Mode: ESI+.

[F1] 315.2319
81.0699,20% [C6H9+]
105.0698,23% [C8H9+]
109.1012,29% [C8H13+]
119.0852,20% [C9H11+]
127.1119,41%
131.0853,28%
135.0804,24% [C9H11O+]
143.0858,40%
145.1007,34%
157.1015,37%
159.0802,20% [C11H11O+]
161.0954,20% [C11H13O+]
171.1169,24%
173.0962,44% [C12H13O+]
175.1114,39% [C12H15O+]
189.1270,21% [C13H17O+]
201.1273,20% [C14H17O+]
213.1275,25% [C15H17O+]
229.1597,23%
275.2020,25%
299.2005,55% [C20H27O2+ (CH4 lost)]
315.2321,100% [precursor]
-> The ion is C21H31O2+. (p = 0.99). Eluted at 502 s.

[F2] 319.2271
81.0697,49% [C6H9+]
105.0698,33% [C8H9+]
107.0854,31% [C8H11+]
109.0645,60% [C7H9O+]
119.0854,42% [C9H11+]
123.0802,35% [C8H11O+]
127.1116,44%
131.0856,32%
133.1010,35%
137.0960,66% [C9H13O+]
143.0855,31%
145.1010,34%
157.1011,50%
159.1167,29%
171.1170,30%
173.1324,38%
175.1117,34% [C12H15O+]
215.1431,73% [C15H19O+]
231.1743,29%
283.2054,100% [C20H27O+ (2 H2O lost)]
301.2161,80% [C20H29O2+ (H2O lost)]
319.2266,83% [precursor]
-> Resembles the [M+H]+ spectrum of pregnenolone (CC(=O)C1CCC2C3CC=C4CC(O)CCC4(C)C3CCC12C, m/z 317.2475); the precursor differs by +O -CH2. (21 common, 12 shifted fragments) Ion C20H31O3+, neutral C20H30O3. The scaffold is a hypothesis. Eluted at 510 s.

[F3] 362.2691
105.0699,23% [C8H9+]
109.1011,100% [C8H13+]
119.0850,20% [C9H11+]
127.1117,25%
131.0858,28%
143.0857,23%
145.1018,38%
157.1013,54%
159.1172,36%
171.1169,23%
173.1329,76%
183.1176,24%
185.1326,42%
197.1322,16%
199.1483,20%
283.2059,52% [C20H27O+ (C2H9NO2 lost)]
301.2165,34% [C20H29O2+ (C2H7NO lost)]
326.2483,33% [C22H32NO+ (2 H2O lost)]
342.2427,16%
344.2581,25% [C22H34NO2+ (H2O lost)]
360.2536,26%
362.2694,64% [precursor]
-> The ion is C22H36NO3+. (p = 1.00). Eluted at 503 s.

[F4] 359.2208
81.0694,13% [C6H9+]
105.0696,19% [C8H9+]
109.1014,100% [C8H13+]
119.0859,16% [C9H11+]
127.1118,23%
133.1012,24%
145.1009,18%
157.1012,32%
159.1170,19%
171.1173,16%
173.1321,28%
183.1171,21%
185.1335,17%
197.1330,11%
201.1279,12%
227.1432,11% [C16H19O+]
283.2058,58% [C20H27O+ (C2H4O3 lost)]
299.2009,31% [C20H27O2+ (C2H4O2 lost)]
301.2167,32% [C20H29O2+ (C2H2O2 lost)]
342.2433,32%
357.2029,13%
359.2190,64% [precursor]
-> The ion is C22H31O4+. (p = 0.96). Eluted at 504 s.

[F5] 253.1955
157.1014,11%
167.0861,14%
169.1018,20%
171.1167,5%
182.1092,38% [C14H14+•]
195.1174,16%
197.1328,100%
211.1481,18%
253.1955,56% [precursor]
-> The ion is C19H25+. (p = 0.99). Eluted at 509 s.

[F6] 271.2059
105.0701,9% [C8H9+]
109.1018,7% [C8H13+]
127.1118,100%
131.0859,6%
145.1015,29%
157.1014,14%
159.1167,5%
169.1001,7%
171.1175,13%
185.1335,12%
197.1332,16%
269.1915,9%
271.2064,36% [precursor]
-> The ion is C19H27O+. (p = 0.98). Eluted at 503 s.

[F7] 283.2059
109.1012,4% [C8H13+]
119.0862,4% [C9H11+]
127.1118,5%
143.0854,11%
145.1012,5%
155.0858,8% [C12H11+]
157.1013,18%
167.0861,5% [C13H11+]
169.1015,13%
171.1170,5%
179.0853,4%
183.1169,12%
185.1318,4%
195.1169,6% [C15H15+ (C5H12O lost)]
197.1328,14%
199.1128,4%
209.1325,7% [C16H17+ (C4H10O lost)]
225.1644,4%
227.1433,5% [C16H19O+ (C4H8 lost)]
265.1963,6%
281.1891,4%
283.2060,100% [precursor]
-> The ion is C20H27O+. (p = 0.99). Eluted at 503 s.

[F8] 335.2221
105.0694,43% [C8H9+]
107.0855,45% [C8H11+]
109.1009,86% [C8H13+]
119.0853,44% [C9H11+]
127.1116,95%
131.0854,49%
133.1011,35%
135.0798,34% [C9H11O+]
143.0852,43%
145.1009,60%
157.1004,52%
159.1166,37%
161.0959,45% [C11H13O+]
171.1160,32%
173.0959,40% [C12H13O+]
175.1120,32% [C12H15O+]
283.2057,36%
299.2005,59% [C20H27O2+ (2 H2O lost)]
301.2157,59%
317.2106,84% [C20H29O3+ (H2O lost)]
333.2418,80%
335.2213,100% [precursor]
-> The ion is C20H31O4+. (p = 1.00). Eluted at 510 s.

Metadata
Species: Dictyota pinnatifida
Mass spectrometer: impact II
Preparation in this study: Organic extracts (MeOH; BuOH and EtOAc fractions of Dichothrix) analyzed by LC-MS/MS on a Bruker impact II.
Data set: Sea Urchin Feeding studies
